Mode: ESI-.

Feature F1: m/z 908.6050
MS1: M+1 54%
78.9593  93 = O3P- | 113.0931  45 | 152.9966  53 = C3H6O5P- | 250.2403  47 | 283.2647  100 = C18H35O2- | 364.0318  53 | 682.4856  45 = C38H69NO7P-
Assignment: The ion is C50H87NO11P-. Confidence 0.94. Retention time: 16.0 min. Collision energy 40.

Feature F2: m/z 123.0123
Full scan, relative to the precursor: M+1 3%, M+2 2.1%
58.9316  3 | 60.9753  28 = CHOS- (loss of C2H6O2) | 76.9704  15 = CHO2S- (loss of C2H6O) | 90.9859  27 = C2H3O2S- (loss of CH4O) | 91.8720  2 | 94.9809  10 = CH3O3S- (loss of C2H4) | 108.9966  100 = C2H5O3S- (loss of CH2) | 109.9955  3 | 123.0123  9 = C3H7O3S- (precursor)
Assignment: Best ion formula, uncertain: C3H7O3S-. Confidence 0.63. Retention time: 15.8 min. Collision energy 40.

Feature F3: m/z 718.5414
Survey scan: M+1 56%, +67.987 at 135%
58.0500  1 | 78.9592  8 = O3P- | 129.9140  2 | 255.2340  100 = C16H31O2- | 302.2901  2 | 481.3850  2 | 665.5461  2 | 718.5442  10 = C39H77NO8P- (precursor)
Assignment: The ion is C39H77NO8P-. Likely class: Glycerophospholipids. Confidence 1.00. Retention time: 16.0 min. Collision energy 40.

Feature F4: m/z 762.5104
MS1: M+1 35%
78.9591  38 = O3P- | 171.9743  15 | 255.2343  100 = C16H31O2- | 283.2437  37 = C21H31- | 302.2880  21 | 327.2337  93 = C22H31O2- | 333.9357  19 | 458.9425  17 | 586.5411  17 | 589.2485  18 | 736.6033  18 | 762.5191  30 = C43H73NO8P- (precursor)
Assignment: Ion C43H73NO8P-, likely [M-H]- of C43H74NO8P; structure open. Likely class: Glycerophospholipids. Confidence 0.95. Retention time: 16.1 min. Collision energy 40.

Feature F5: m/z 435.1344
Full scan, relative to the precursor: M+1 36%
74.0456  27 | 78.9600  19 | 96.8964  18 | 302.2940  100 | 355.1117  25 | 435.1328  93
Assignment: Not annotated. Retention time: 15.9 min. Collision energy 40.

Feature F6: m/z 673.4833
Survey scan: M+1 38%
78.9594  21 = O3P- | 96.9699  5 = H2O4P- | 122.9859  3 | 152.9963  15 = C3H6O5P- | 179.0753  3 | 255.2337  100 = C16H31O2- | 281.2495  16 = C18H33O2- | 302.3024  9 | 391.2250  7 | 417.2413  7 = C21H38O6P- | 435.2499  4 | 495.9822  3 | 567.6038  3 | 588.2620  3 | 673.4830  24 = C37H70O8P- (precursor)
Assignment: Lipid: PA 16:0_18:1 (C37H71O8P, [M-H]-). Retention time: 16.0 min. Collision energy 40.

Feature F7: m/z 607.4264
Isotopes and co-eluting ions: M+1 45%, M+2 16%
59.0140  100 = C2H3O2- | 134.9944  2 | 287.1509  3 | 302.2689  1 | 302.3090  1 | 303.1824  23 = C15H27O6- | 321.1928  6 = C15H29O7- | 531.3716  1 | 547.4048  51 = C30H59O6S- (loss of C2H4O2)
Assignment: Level 4: C32H63O8S-. Retention time: 15.9 min. Collision energy 40.

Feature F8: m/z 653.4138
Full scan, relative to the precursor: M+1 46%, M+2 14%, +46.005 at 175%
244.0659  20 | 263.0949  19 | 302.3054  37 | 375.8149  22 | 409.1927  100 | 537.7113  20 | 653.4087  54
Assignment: Not annotated. Retention time: 16.0 min. Collision energy 40.

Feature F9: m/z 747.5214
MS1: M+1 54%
78.9594  41 = O3P- | 152.9964  31 = C3H6O5P- | 190.8489  6 | 255.2341  55 = C16H31O2- | 281.2496  100 = C18H33O2- | 283.2650  31 = C18H35O2- | 419.2561  12 | 462.6941  7 | 492.9853  5 | 747.5187  70 = C40H76O10P- (precursor)
Assignment: [M-H]- of PG 16:0_18:1, C40H77O10P (rule-based lipid annotation). Retention time: 15.9 min. Collision energy 40.

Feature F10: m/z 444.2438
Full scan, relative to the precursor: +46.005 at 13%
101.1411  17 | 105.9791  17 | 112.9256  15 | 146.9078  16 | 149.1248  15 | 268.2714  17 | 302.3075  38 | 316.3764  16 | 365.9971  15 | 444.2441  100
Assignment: Not annotated. Retention time: 15.8 min. Collision energy 40.

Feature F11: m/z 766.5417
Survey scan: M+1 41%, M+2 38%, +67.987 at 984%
78.9593  19 = O3P- | 194.9802  6 | 283.2657  45 = C18H35O2- | 302.2667  11 | 302.3067  17 = C18H40NO2- | 303.2340  100 = C20H31O2- | 456.4297  6 | 766.5450  29 = C43H77NO8P- (precursor)
Assignment: [M-H]- of PE 38:4, C43H78NO8P. Confidence 0.91. Retention time: 16.0 min. Collision energy 40.

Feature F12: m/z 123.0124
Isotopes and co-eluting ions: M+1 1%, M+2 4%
60.9753  34 = CHOS- (loss of C2H6O2) | 76.9705  20 = CHO2S- (loss of C2H6O) | 90.9860  27 = C2H3O2S- (loss of CH4O) | 94.9808  13 = CH3O3S- (loss of C2H4) | 95.0141  2 | 99.8681  2 | 108.9965  100 = C2H5O3S- (loss of CH2) | 123.0119  9 = C3H7O3S- (precursor)
Assignment: Best ion formula, uncertain: C3H7O3S-. Confidence 0.63. Retention time: 16.0 min. Collision energy 40.

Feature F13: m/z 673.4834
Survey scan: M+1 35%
78.9593  11 = O3P- | 179.0121  4 = C5H8O5P- | 255.2054  7 | 255.2338  100 = C16H31O2- | 302.3045  14 | 673.4822  27 = C37H70O8P- (precursor)
Assignment: The ion is C37H70O8P-. Likely class: Glycerophospholipids. Confidence 0.95. Retention time: 15.8 min. Collision energy 40.

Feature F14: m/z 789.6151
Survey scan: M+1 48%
59.0140  4 = C2H3O2- | 78.9593  100 = O3P- | 122.9853  2 | 152.9964  3 | 168.0436  26 = C4H11NO4P- | 283.2646  4 | 284.2682  3 | 302.2887  2 | 305.1420  1 | 702.5148  4 | 708.1115  1 | 715.5773  55 = C40H80N2O6P- (loss of C3H6O2)
Assignment: [M+CH3COO]- of SM 36:1;O2, C41H83N2O6P. Confidence 1.00. Retention time: 15.9 min. Collision energy 40.

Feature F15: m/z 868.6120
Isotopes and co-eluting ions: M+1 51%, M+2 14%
76.9699  11 | 78.9593  29 = O3P- | 108.9968  14 | 122.9455  10 | 151.1272  10 | 228.1121  13 | 255.2341  100 = C16H31O2- | 271.1721  11 = C18H23O2- | 281.2497  26 = C18H33O2- | 302.2955  36 | 331.2643  71 = C22H35O2- | 421.1825  12 | 727.2673  14 | 758.5146  11 = C41H75O10P-• | 794.5680  65
Assignment: [M+CH3COO]- of PC 16:0_22:4, C46H84NO8P (rule-based lipid annotation). Double-bond positions are not determined. Retention time: 16.1 min. Collision energy 40.

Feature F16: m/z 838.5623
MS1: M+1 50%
59.0143  43 = C2H3O2- | 78.9595  100 = O3P- | 80.9134  26 | 152.9969  60 = C3H6O5P- | 229.8285  22 | 253.2189  38 = C16H29O2- | 283.2657  96 = C18H35O2- | 302.2845  26 | 303.2338  83 = C20H31O2- | 419.2566  48 | 751.5337  29 | 764.5242  41 = C43H75NO8P- (loss of C3H6O2)
Assignment: Level 3: PC 16:1_20:4 | C44H78NO8P | [M+CH3COO]-. Retention time: 15.9 min. Collision energy 40.

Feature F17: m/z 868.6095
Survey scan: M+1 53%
73.0633  21 | 78.9595  55 = O3P- | 131.0466  18 | 255.2339  98 = C16H31O2- | 264.7617  20 | 302.2778  38 | 331.2655  100 = C22H35O2- | 439.8276  21 | 474.4370  21 | 654.3328  20 | 712.9232  22 | 794.5726  91 = C45H81NO8P- (loss of C3H6O2)
Assignment: [M+CH3COO]- of PC 16:0_22:4, C46H84NO8P (rule-based lipid annotation). Retention time: 15.9 min. Collision energy 40.

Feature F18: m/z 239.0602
59.0139  36 = C2H3O2- | 74.9910  13 = C2H3OS- | 91.0226  10 = C3H7OS- | 149.0101  7 = C4H5O6- (loss of C4H10S) | 167.8036  8 | 223.0288  100 = C7H11O6S- (loss of CH4)
Assignment: Best ion formula, uncertain: C8H15O6S-. Confidence 0.66. Retention time: 16.0 min. Collision energy 40.

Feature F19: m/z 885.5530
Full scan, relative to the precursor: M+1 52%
78.9593  70 = O3P- | 96.9699  19 = H2O4P- | 152.9962  23 = C3H6O5P- | 223.0014  8 = C6H8O7P- | 241.0129  32 = C6H10O8P- | 245.9449  7 | 283.2649  53 = C18H35O2- | 302.2738  13 | 302.3109  10 | 303.2323  21 | 368.6943  6 | 398.7007  6 | 419.2574  8 = C21H40O6P- | 447.7669  7 | 558.2248  7 | 762.1614  7 | 885.5536  100 = C47H82O13P- (precursor)
Assignment: Fragments are those of a phosphatidylinositol. Mass fits PI 18:0_20:4, C47H83O13P, as [M-H]-. Chain lengths come from the fragments; sn-positions and double-bond positions are open. Retention time: 16.1 min. Collision energy 40.

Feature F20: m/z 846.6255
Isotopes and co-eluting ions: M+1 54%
59.0140  31 = C2H3O2- | 78.9594  20 = O3P- | 149.1260  16 | 255.2351  24 | 281.2486  100 = C18H33O2- | 283.2661  36 = C18H35O2- | 302.2699  29 | 302.3121  41 | 772.5882  51 = C43H83NO8P- (loss of C3H6O2)
Assignment: Fragments are those of a phosphatidylcholine. Mass fits PC 18:0_18:1, C44H86NO8P, as [M+CH3COO]-. Retention time: 16.0 min. Collision energy 40.

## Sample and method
Mass spectrometer: Thermo Q Exactive HF hybrid Orbitrap
Study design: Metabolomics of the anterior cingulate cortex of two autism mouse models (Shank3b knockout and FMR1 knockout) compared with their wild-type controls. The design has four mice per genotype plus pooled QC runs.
Sample metadata: run type: pooled QC; chromatography: Reversed phase; Thermo Hypersil GOLD aQ (100 x 2.1mm,1.9um); material: Brain cortex
Study: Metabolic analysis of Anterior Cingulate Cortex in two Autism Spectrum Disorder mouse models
